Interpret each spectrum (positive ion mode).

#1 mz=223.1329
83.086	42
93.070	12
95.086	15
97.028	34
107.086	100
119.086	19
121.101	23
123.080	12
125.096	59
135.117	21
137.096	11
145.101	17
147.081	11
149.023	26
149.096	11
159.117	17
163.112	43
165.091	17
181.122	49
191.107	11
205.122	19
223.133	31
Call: Composition C13H19O3+; not identified further. Retention 507 s.
Annotated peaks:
- 83.086: C6H11+
- 93.070: C7H9+
- 95.086: C7H11+
- 97.028: C5H5O2+
- 107.086: C8H11+
- 119.086: C9H11+
- 121.101: C9H13+
- 123.080: C8H11O+
- 125.096: C8H13O+ (loss of C5H6O2)
- 135.117: C10H15+ (loss of C3H4O3)
- 137.096: C9H13O+ (loss of C4H6O2)
- 145.101: C11H13+ (loss of C2H6O3)
- 147.081: C10H11O+ (loss of C3H8O2)
- 149.096: C10H13O+ (loss of C3H6O2)
- 159.117: C12H15+ (loss of CH2O2 + H2O)
- 163.112: C11H15O+ (loss of C2H4O2)
- 165.091: C10H13O2+ (loss of C3H6O)
- 181.122: C11H17O2+ (loss of C2H2O)
- 191.107: C12H15O2+ (loss of CH4O)
- 205.122: C13H17O2+ (loss of H2O)
- 223.133: C13H19O3+ (precursor)

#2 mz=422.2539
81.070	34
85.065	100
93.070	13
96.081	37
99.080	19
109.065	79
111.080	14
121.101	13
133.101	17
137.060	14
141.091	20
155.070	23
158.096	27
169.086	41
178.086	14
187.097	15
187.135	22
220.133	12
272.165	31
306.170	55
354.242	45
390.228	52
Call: Best ion formula, uncertain: C23H36NO6+. Retention 508 s.
Annotated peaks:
- 81.070: C6H9+
- 85.065: C5H9O+
- 93.070: C7H9+
- 96.081: C6H10N+
- 99.080: C6H11O+
- 109.065: C7H9O+
- 111.080: C7H11O+
- 121.101: C9H13+
- 133.101: C10H13+
- 137.060: C8H9O2+
- 141.091: C8H13O2+
- 155.070: C8H11O3+
- 158.096: C11H12N+
- 169.086: C9H13O3+
- 178.086: C10H12NO2+
- 187.097: C9H15O4+
- 187.135: C13H17N+•
- 220.133: C13H18NO2+
- 272.165: C17H22NO2+
- 306.170: C17H24NO4+
- 390.228: C22H32NO5+ (loss of CH4O)

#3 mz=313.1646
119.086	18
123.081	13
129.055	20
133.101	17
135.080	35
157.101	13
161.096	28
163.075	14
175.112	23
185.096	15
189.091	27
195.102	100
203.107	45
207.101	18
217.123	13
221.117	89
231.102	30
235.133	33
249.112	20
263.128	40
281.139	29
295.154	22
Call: Likely formula C16H24O6 ([M+H]+, ion C16H25O6+). Retention 505 s.
Annotated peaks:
- 119.086: C9H11+
- 123.081: C8H11O+
- 129.055: C6H9O3+
- 133.101: C10H13+
- 135.080: C9H11O+
- 157.101: C12H13+
- 161.096: C11H13O+
- 163.075: C10H11O2+
- 175.112: C12H15O+
- 185.096: C13H13O+
- 195.102: C11H15O3+
- 203.107: C13H15O2+
- 207.101: C12H15O3+
- 217.123: C14H17O2+ (loss of C2H8O4)
- 221.117: C13H17O3+ (loss of C3H8O3)
- 231.102: C14H15O3+ (loss of C2H10O3)
- 235.133: C14H19O3+ (loss of C2H6O3)
- 249.112: C14H17O4+ (loss of C2H8O2)
- 263.128: C15H19O4+ (loss of CH6O2)
- 281.139: C15H21O5+ (loss of CH4O)
- 295.154: C16H23O5+ (loss of H2O)

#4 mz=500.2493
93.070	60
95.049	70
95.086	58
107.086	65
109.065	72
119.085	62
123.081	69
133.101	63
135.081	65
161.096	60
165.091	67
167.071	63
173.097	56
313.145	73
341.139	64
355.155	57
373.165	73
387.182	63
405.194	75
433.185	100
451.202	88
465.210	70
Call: Likely formula C24H34O10 ([M+NH4]+, ion C24H38NO10+). Retention 506 s.
Annotated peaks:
- 93.070: C7H9+
- 95.049: C6H7O+
- 95.086: C7H11+
- 107.086: C8H11+
- 109.065: C7H9O+
- 119.085: C9H11+
- 123.081: C8H11O+
- 133.101: C10H13+
- 135.081: C9H11O+
- 161.096: C11H13O+
- 165.091: C10H13O2+
- 167.071: C9H11O3+
- 173.097: C12H13O+
- 355.155: C21H23O5+
- 373.165: C21H25O6+
- 433.185: C23H29O8+ (loss of CH9NO2)

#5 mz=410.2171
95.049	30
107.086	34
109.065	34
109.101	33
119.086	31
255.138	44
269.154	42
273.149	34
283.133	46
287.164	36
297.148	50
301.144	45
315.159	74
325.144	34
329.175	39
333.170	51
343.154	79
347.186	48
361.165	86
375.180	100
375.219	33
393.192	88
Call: Likely formula C21H28O7 ([M+NH4]+, ion C21H32NO7+). Retention 506 s.
Annotated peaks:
- 95.049: C6H7O+
- 107.086: C8H11+
- 109.065: C7H9O+
- 109.101: C8H13+
- 119.086: C9H11+
- 269.154: C18H21O2+
- 273.149: C17H21O3+
- 283.133: C18H19O3+
- 287.164: C18H23O3+
- 297.148: C19H21O3+
- 301.144: C18H21O4+
- 315.159: C19H23O4+ (loss of C2H9NO3)
- 325.144: C20H21O4+ (loss of CH11NO3)
- 329.175: C20H25O4+ (loss of CH7NO3)
- 333.170: C19H25O5+ (loss of C2H7NO2)
- 343.154: C20H23O5+ (loss of CH9NO2)
- 347.186: C20H27O5+ (loss of CH5NO2)
- 361.165: C20H25O6+ (loss of CH7NO)
- 375.180: C21H27O6+ (loss of H2O + NH3)
- 393.192: C21H29O7+ (loss of NH3)

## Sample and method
Acquired on: Q Exactive
Study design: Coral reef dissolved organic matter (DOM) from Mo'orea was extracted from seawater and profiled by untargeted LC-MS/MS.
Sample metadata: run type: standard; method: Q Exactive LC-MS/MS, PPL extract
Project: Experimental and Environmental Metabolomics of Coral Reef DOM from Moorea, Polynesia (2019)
